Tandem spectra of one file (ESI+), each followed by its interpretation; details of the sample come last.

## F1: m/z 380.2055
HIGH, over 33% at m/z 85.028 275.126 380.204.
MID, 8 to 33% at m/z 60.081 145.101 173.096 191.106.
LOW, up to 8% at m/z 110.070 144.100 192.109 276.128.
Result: Ion C20H30NO6+, likely [M+H]+ of C20H29NO6; structure open. (p = 0.97).
Annotated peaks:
60.081 C3H10N+
85.028 C4H5O2+
144.100 C7H14NO2+
145.101 C11H13+
173.096 C12H13O+
191.106 C12H15O2+ loss of C8H15NO4
275.126 C16H19O4+ loss of C4H11NO2
380.204 precursor
Structure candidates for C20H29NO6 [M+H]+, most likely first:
12% CC(Cc1ccc(C(C)C(=O)O)cc1)C(=O)OC(CC(=O)[O-])C[N+](C)(C)C (in silico)
6% CC(Cc1ccc(C(C)C(=O)OC(CC(=O)[O-])C[N+](C)(C)C)cc1)C(=O)O (in silico)
82% not listed

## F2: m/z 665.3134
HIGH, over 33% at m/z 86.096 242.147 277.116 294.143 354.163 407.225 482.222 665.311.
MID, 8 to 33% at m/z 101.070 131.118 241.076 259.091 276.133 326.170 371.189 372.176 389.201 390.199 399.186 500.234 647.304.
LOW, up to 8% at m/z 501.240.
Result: Ion C30H45N6O11+, likely [M+H]+ of C30H44N6O11; structure open. (p = 0.97).
Annotated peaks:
86.096 C5H12N+
131.118 C6H15N2O+
259.091 C10H15N2O6+
276.133 C14H18N3O3+
326.170 C15H24N3O5+
372.176 C16H26N3O7+
482.222 C21H32N5O8+ loss of C9H13NO3
647.304 C30H43N6O10+ loss of H2O
665.311 precursor
Structure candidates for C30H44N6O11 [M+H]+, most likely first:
22% CC(C)CC(NC(=O)C(CCC(=O)O)NC(=O)C(N)CCC(=O)O)C(=O)NC(CCC(N)=O)C(=O)NC(Cc1ccccc1)C(=O)O (in silico)
78% not listed

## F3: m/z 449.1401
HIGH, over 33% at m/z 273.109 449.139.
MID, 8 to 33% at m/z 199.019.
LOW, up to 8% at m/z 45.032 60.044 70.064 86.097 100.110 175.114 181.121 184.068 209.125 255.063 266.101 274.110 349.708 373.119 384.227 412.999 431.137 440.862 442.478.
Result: Ion C20H26NaO10+, likely [M+Na]+ of C20H26O10; structure open. Likely class: Organooxygen compounds. This ion alone may not settle the call. (p = 0.90).
Annotated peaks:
199.019 C6H8NaO6+
273.109 C14H18NaO4+ loss of C6H8O6
449.139 precursor

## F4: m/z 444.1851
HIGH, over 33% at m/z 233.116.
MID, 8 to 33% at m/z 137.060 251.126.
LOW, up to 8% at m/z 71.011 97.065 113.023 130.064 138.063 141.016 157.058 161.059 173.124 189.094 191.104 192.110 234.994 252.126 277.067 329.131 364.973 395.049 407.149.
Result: Ion C20H30NO10+, likely [M+NH4]+ of C20H26O10; structure open. Likely class: Organooxygen compounds. (p = 0.91).
Annotated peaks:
113.023 C5H5O3+
137.060 C8H9O2+
191.104 C12H15O2+
233.116 C14H17O3+
251.126 C14H19O4+ loss of C6H11NO6
Structure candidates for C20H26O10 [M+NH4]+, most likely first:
13% delta-CEHC glucuronide, Cc1cc(OC2OC(C(=O)O)C(O)C(O)C2O)cc2c1OC(C)(CCC(=O)O)CC2
87% not listed

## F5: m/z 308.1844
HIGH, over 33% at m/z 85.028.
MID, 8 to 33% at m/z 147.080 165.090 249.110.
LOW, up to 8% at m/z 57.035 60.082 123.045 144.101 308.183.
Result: Composition C17H26NO4+; not identified further. (p = 1.00).
Annotated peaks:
60.082 C3H10N+
85.028 C4H5O2+
147.080 C10H11O+ loss of C7H15NO3
165.090 C10H13O2+ loss of C7H13NO2
249.110 C14H17O4+ loss of C3H9N
308.183 precursor

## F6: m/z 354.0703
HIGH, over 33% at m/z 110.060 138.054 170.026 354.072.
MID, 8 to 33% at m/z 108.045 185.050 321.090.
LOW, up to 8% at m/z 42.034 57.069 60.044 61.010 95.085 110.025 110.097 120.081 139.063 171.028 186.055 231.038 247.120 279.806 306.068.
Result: Level 2: 4'-O-Demethyl pantoprazole sulfide | C15H13F2N3O3S | [M+H]+ | COc1c(CSc2nc3ccc(OC(F)F)cc3[nH]2)[nH]ccc1=O. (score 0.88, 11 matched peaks).
Annotated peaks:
306.068 C14H10F2N3O3+ loss of CH4S
354.072 precursor

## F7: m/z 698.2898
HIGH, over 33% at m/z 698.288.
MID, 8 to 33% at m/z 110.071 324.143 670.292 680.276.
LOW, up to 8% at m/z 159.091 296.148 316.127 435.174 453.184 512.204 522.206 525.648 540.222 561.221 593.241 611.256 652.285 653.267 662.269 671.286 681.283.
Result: Ion C31H40N9O10+, likely [M+H]+ of C31H39N9O10; structure open. Likely class: Carboxylic acids and derivatives. (p = 0.92).
Annotated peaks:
110.071 C5H8N3+
159.091 C10H11N2+
593.241 C28H33N8O7+ loss of C3H7NO3
611.256 C28H35N8O8+ loss of C3H5NO2
652.285 C30H38N9O8+ loss of CH2O2
653.267 C30H37N8O9+ loss of CH3NO
662.269 C31H36N9O8+ loss of 2 H2O
670.292 C30H40N9O9+ loss of CO
680.276 C31H38N9O9+ loss of H2O
698.288 precursor
Structure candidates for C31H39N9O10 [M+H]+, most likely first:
5% CC1NC(=O)C(CO)NC(=O)C(Cc2cnc[nH]2)NC(=O)C(Cc2c[nH]c3ccccc23)NC(=O)C(CCC(=O)O)NC(=O)C(CO)NC1=O (in silico)
5% CC1NC(=O)C(CO)NC(=O)C(CCC(=O)O)NC(=O)C(Cc2c[nH]c3ccccc23)NC(=O)C(Cc2cnc[nH]2)NC(=O)C(CO)NC1=O (in silico)
90% not listed

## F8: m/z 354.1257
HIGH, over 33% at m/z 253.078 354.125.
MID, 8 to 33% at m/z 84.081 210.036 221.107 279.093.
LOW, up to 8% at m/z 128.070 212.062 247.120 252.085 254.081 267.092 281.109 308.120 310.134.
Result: Ion C19H20N3O2S+, likely [M+H]+ of C19H19N3O2S; structure open. Likely class: Benzothiazepines. (p = 0.99).
Annotated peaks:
84.081 C5H10N+
210.036 C13H8NS+ loss of C6H12N2O2
221.107 C15H13N2+ loss of C4H7NO2S
279.093 C17H15N2S+ loss of C2H5NO2
354.125 precursor
Structure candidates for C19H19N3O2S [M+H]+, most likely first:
20% O=C(O)CN1CCN(C2=Nc3ccccc3Sc3ccccc32)CC1 (in silico)
80% not listed

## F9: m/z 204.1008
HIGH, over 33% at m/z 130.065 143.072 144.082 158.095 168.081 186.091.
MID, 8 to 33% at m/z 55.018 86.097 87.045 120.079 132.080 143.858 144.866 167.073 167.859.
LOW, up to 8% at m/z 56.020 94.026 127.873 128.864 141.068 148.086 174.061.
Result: Ion C12H14NO2+, likely [M+H]+ of C12H13NO2; structure open. (p = 0.96).
Annotated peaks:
55.018 C3H3O+ loss of C9H11NO
87.045 C4H7O2+ loss of C8H7N
120.079 C8H10N+ loss of C4H4O2
130.065 C9H8N+ loss of C3H6O2
132.080 C9H10N+ loss of C3H4O2
144.082 C10H10N+ loss of C2H4O2
158.095 C11H12N+ loss of CH2O2
168.081 C12H10N+ loss of 2 H2O
186.091 C12H12NO+ loss of H2O
Structure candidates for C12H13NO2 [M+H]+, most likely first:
30% Indole-3-butyric acid, O=C(O)CCCc1c[nH]c2ccccc12
4% 4-(2H-isoindol-1-yl)butanoic acid, O=C(O)CCCc1[nH]cc2ccccc12
66% not listed

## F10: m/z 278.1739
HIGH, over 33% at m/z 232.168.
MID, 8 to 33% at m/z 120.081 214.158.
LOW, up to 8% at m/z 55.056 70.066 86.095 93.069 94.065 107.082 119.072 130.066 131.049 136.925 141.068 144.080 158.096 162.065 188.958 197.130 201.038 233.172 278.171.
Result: Ion C16H24NO3+, likely [M+H]+ of C16H23NO3; structure open. Likely class: Carboxylic acids and derivatives. (p = 0.97).
Annotated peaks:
120.081 C8H10N+ loss of C8H14O3
130.066 C9H8N+ loss of C7H16O3
214.158 C15H20N+ loss of CH2O2 + H2O
232.168 C15H22NO+ loss of CH2O2
Structure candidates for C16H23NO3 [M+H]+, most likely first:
18% CCCCCC(=O)CNC(Cc1ccccc1)C(=O)O (in silico)
82% not listed

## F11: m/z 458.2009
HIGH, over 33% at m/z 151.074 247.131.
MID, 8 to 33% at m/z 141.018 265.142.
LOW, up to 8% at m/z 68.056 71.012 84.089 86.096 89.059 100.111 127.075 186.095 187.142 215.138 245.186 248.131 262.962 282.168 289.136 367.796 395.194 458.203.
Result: Ion C21H32NO10+, likely [M+NH4]+ of C21H28O10; structure open. (p = 0.94).
Annotated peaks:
127.075 C7H11O2+
141.018 C6H5O4+
151.074 C9H11O2+
247.131 C15H19O3+
265.142 C15H21O4+ loss of C6H11NO6
458.203 precursor
Structure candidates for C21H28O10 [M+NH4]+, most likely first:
45% gamma-CEHC glucuronide, Cc1c(OC2OC(C(=O)O)C(O)C(O)C2O)cc2c(c1C)OC(C)(CCC(=O)O)CC2
55% not listed

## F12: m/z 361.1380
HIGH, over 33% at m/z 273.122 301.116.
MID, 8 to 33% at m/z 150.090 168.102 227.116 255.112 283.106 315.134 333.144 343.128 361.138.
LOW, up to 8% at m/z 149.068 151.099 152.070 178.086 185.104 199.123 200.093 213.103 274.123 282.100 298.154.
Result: Ion C18H21N2O6+, likely [M+H]+ of C18H20N2O6; structure open. (p = 0.95).
Annotated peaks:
150.090 C9H12NO+
168.102 C9H14NO2+ loss of C9H7NO4
178.086 C10H12NO2+ loss of C8H9NO4
199.123 C13H15N2+ loss of C5H6O6
200.093 C9H14NO4+ loss of C9H7NO2
227.116 C14H15N2O+ loss of C4H6O5
255.112 C15H15N2O2+ loss of C3H6O4
273.122 C15H17N2O3+ loss of C3H4O3
283.106 C16H15N2O3+ loss of C2H6O3
301.116 C16H17N2O4+ loss of C2H4O2
315.134 C17H19N2O4+ loss of CH2O2
333.144 C17H21N2O5+ loss of CO
343.128 C18H19N2O5+ loss of H2O
361.138 precursor
Structure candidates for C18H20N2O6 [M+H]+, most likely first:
9% CC1=C(CCC(=O)O)C(=Cc2[nH]c(C=O)c(C)c2CCC(=O)O)NC1=O (in silico)
3% Cc1c(-c2[nH]c(C=O)c(CCC(=O)O)c2C)[nH]c(C=O)c1CCC(=O)O (in silico)
3% Cc1c(C=O)[nH]c(-c2[nH]c(C=O)c(C)c2CCC(=O)O)c1CCC(=O)O (in silico)
85% not listed

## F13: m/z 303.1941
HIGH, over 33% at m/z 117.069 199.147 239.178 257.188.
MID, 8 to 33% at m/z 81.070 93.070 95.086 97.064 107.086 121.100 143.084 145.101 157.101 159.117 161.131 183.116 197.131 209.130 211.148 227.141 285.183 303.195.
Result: Level 3: related to the [M+H]+ ion of parthenolide, C=C1C(=O)OC2C1CCC(C)=CCCC1(C)OC21, with +C4H6 (+54.0470 Da). 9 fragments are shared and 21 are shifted. That gives C19H26O3 ([M+H]+). The link is tentative.
Annotated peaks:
81.070 C6H9+
93.070 C7H9+
95.086 C7H11+
107.086 C8H11+ loss of C11H16O3
117.069 C9H9+ loss of C10H18O3
121.100 C9H13+ loss of C10H14O3
143.084 C11H11+ loss of C8H16O3
145.101 C11H13+ loss of C8H14O3
157.101 C12H13+ loss of C7H14O3
159.117 C12H15+ loss of C7H12O3
161.131 C12H17+ loss of C7H10O3
183.116 C14H15+ loss of C5H12O3
197.131 C15H17+ loss of C4H10O3
199.147 C15H19+ loss of C4H8O3
209.130 C16H17+ loss of C3H10O3
211.148 C16H19+ loss of C3H8O3
227.141 C16H19O+ loss of C3H8O2
239.178 C18H23+ loss of CH2O2 + H2O
257.188 C18H25O+ loss of CH2O2
285.183 C19H25O2+ loss of H2O
303.195 precursor

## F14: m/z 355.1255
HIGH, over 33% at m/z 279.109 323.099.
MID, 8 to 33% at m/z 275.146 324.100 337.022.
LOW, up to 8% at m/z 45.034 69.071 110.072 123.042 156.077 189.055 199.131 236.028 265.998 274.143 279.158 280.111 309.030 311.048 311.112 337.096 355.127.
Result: Ion C17H20N2NaO5+, likely [M+Na]+ of C17H20N2O5; structure open. This ion alone may not settle the call. (p = 0.90).
Annotated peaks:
45.034 C2H5O+
69.071 C5H9+
156.077 C9H11NNa+ loss of C8H9NO5
189.055 C11H9O3+ loss of C6H11N2NaO2
274.143 C16H20NO3+ loss of CNNaO2
279.109 C15H16N2NaO2+ loss of C2H4O3
323.099 C16H16N2NaO4+ loss of CH4O
355.127 precursor

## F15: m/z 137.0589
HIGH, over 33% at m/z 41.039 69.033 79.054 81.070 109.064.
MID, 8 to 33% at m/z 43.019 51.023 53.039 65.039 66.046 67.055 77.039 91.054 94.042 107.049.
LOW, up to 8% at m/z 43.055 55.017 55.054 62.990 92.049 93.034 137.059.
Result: Composition C8H9O2+; not identified further. (p = 1.00).
Annotated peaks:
41.039 C3H5+ loss of C5H4O2
43.019 C2H3O+ loss of C6H6O
51.023 C4H3+ loss of C4H6O2
53.039 C4H5+ loss of C4H4O2
55.017 C3H3O+ loss of C5H6O
55.054 C4H7+ loss of C4H2O2
65.039 C5H5+ loss of C3H4O2
67.055 C5H7+ loss of C3H2O2
69.033 C4H5O+ loss of C4H4O
77.039 C6H5+ loss of C2H4O2
79.054 C6H7+ loss of C2H2O2
81.070 C6H9+ loss of C2O2
91.054 C7H7+ loss of CH2O2
93.034 C6H5O+ loss of C2H4O
107.049 C7H7O+ loss of CH2O
109.064 C7H9O+ loss of CO
137.059 precursor

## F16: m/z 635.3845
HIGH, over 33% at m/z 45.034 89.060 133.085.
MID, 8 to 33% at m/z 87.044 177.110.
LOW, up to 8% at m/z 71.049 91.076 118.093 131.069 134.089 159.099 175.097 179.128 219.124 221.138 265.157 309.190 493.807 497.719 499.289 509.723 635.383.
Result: Composition C28H59O15+; not identified further. Likely class: Organooxygen compounds. (p = 1.00).
Annotated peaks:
45.034 C2H5O+
87.044 C4H7O2+
89.060 C4H9O2+
131.069 C6H11O3+
133.085 C6H13O3+
175.097 C8H15O4+
177.110 C8H17O4+
221.138 C10H21O5+
635.383 precursor

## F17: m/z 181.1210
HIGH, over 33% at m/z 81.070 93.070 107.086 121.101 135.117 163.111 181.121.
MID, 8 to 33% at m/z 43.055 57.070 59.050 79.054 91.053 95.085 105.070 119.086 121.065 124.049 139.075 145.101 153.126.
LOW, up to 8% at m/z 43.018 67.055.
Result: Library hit: Dihydroactinidiolide; C11H16O2; [M+H]+; CC1(C)CCCC2(C)OC(=O)C=C12.
Annotated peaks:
43.018 C2H3O+ loss of C9H14O
43.055 C3H7+ loss of C8H10O2
57.070 C4H9+ loss of C7H8O2
59.050 C3H7O+ loss of C8H10O
67.055 C5H7+ loss of C6H10O2
79.054 C6H7+ loss of C5H10O2
81.070 C6H9+ loss of C5H8O2
91.053 C7H7+ loss of C4H10O2
93.070 C7H9+ loss of C4H8O2
95.085 C7H11+ loss of C4H6O2
105.070 C8H9+ loss of C3H8O2
107.086 C8H11+ loss of C3H6O2
119.086 C9H11+ loss of C2H6O2
121.065 C8H9O+ loss of C3H8O
121.101 C9H13+ loss of C2H4O2
135.117 C10H15+ loss of CH2O2
139.075 C8H11O2+ loss of C3H6
145.101 C11H13+ loss of 2 H2O
163.111 C11H15O+ loss of H2O
181.121 precursor

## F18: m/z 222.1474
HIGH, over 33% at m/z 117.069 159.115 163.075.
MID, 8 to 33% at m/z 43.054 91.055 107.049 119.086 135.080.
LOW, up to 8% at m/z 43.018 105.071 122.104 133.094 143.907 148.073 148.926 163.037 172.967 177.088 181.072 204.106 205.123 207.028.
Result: Composition C13H20NO2+; not identified further. Likely class: Phenylpropanoic acids. (p = 1.00).
Annotated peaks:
43.018 C2H3O+ loss of C11H17NO
43.054 C3H7+ loss of C10H13NO2
91.055 C7H7+ loss of C6H13NO2
105.071 C8H9+ loss of C5H11NO2
107.049 C7H7O+ loss of C6H13NO
117.069 C9H9+ loss of C4H11NO2
119.086 C9H11+ loss of C4H9NO2
135.080 C9H11O+ loss of C4H9NO
159.115 C12H15+ loss of CH5NO2
163.075 C10H11O2+ loss of C3H9N
205.123 C13H17O2+ loss of NH3

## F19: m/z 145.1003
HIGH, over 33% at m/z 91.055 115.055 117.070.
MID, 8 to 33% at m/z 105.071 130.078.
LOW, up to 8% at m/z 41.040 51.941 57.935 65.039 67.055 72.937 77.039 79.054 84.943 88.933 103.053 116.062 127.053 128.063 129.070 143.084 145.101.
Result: Composition C11H13+; not identified further. (p = 1.00).
Annotated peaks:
41.040 C3H5+ loss of C8H8
77.039 C6H5+ loss of C5H8
91.055 C7H7+ loss of C4H6
105.071 C8H9+ loss of C3H4
115.055 C9H7+ loss of C2H6
117.070 C9H9+ loss of C2H4
129.070 C10H9+ loss of CH4
145.101 precursor

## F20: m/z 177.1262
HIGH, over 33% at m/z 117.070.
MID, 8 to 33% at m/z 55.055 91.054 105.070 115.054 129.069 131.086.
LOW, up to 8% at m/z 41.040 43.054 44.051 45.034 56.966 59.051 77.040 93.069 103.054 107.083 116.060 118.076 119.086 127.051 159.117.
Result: Composition C12H17O+; not identified further. (p = 1.00).
Annotated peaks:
55.055 C4H7+ loss of C8H10O
91.054 C7H7+ loss of C5H10O
105.070 C8H9+ loss of C4H8O
115.054 C9H7+ loss of C3H10O
117.070 C9H9+ loss of C3H8O
119.086 C9H11+ loss of C3H6O
129.069 C10H9+ loss of C2H8O
131.086 C10H11+ loss of C2H6O
159.117 C12H15+ loss of H2O

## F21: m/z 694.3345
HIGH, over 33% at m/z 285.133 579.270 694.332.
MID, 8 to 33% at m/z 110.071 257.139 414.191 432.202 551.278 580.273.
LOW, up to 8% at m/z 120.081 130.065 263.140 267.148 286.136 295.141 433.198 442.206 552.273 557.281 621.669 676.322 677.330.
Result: Ion C38H44N7O6+, likely [M+H]+ of C38H43N7O6; structure open. Likely class: Polypeptides. (p = 0.99).
Annotated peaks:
110.071 C5H8N3+
120.081 C8H10N+
267.148 C17H19N2O+
676.322 C38H42N7O5+ loss of H2O
694.332 precursor

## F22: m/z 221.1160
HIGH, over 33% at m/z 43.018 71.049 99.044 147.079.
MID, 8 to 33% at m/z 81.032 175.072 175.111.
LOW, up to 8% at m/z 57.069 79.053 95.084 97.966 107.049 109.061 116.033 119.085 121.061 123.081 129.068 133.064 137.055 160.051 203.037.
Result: Composition C13H17O3+; not identified further. (p = 1.00).
Annotated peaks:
43.018 C2H3O+ loss of C11H14O2
57.069 C4H9+ loss of C9H8O3
71.049 C4H7O+ loss of C9H10O2
79.053 C6H7+ loss of C7H10O3
81.032 C5H5O+ loss of C8H12O2
99.044 C5H7O2+ loss of C8H10O
107.049 C7H7O+ loss of C6H10O2
119.085 C9H11+ loss of C4H6O3
123.081 C8H11O+ loss of C5H6O2
129.068 C10H9+ loss of C3H8O3
133.064 C9H9O+ loss of C4H8O2
175.111 C12H15O+ loss of CH2O2

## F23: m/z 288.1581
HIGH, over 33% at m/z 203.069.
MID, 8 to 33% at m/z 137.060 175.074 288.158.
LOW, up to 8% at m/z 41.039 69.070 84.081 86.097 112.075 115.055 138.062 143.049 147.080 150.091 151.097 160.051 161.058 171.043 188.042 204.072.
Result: Composition C17H22NO3+; not identified further. Likely class: Phenols. (p = 1.00).
Annotated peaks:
69.070 C5H9+
84.081 C5H10N+
112.075 C6H10NO+ loss of C11H12O2
137.060 C8H9O2+ loss of C9H13NO
143.049 C10H7O+ loss of C7H15NO2
171.043 C11H7O2+ loss of C6H15NO
175.074 C11H11O2+ loss of C6H11NO
203.069 C12H11O3+ loss of C5H11N
288.158 precursor

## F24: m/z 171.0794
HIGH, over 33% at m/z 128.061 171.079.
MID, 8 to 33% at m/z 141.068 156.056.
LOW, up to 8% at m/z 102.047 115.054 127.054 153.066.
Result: Composition C12H11O+; not identified further. (p = 1.00).
Annotated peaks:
115.054 C9H7+ loss of C3H4O
141.068 C11H9+ loss of CH2O
171.079 precursor

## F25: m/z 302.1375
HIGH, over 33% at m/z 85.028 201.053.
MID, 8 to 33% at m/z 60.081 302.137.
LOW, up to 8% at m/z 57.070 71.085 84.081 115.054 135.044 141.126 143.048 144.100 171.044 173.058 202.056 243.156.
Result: Composition C17H20NO4+; not identified further. Likely class: Benzodioxoles. (p = 1.00).
Annotated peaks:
60.081 C3H10N+
85.028 C4H5O2+
135.044 C8H7O2+ loss of C9H13NO2
201.053 C12H9O3+ loss of C5H11NO
302.137 precursor

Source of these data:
Species: Homo sapiens
Acquired on: 6545 Q-TOF LC/MS
Title: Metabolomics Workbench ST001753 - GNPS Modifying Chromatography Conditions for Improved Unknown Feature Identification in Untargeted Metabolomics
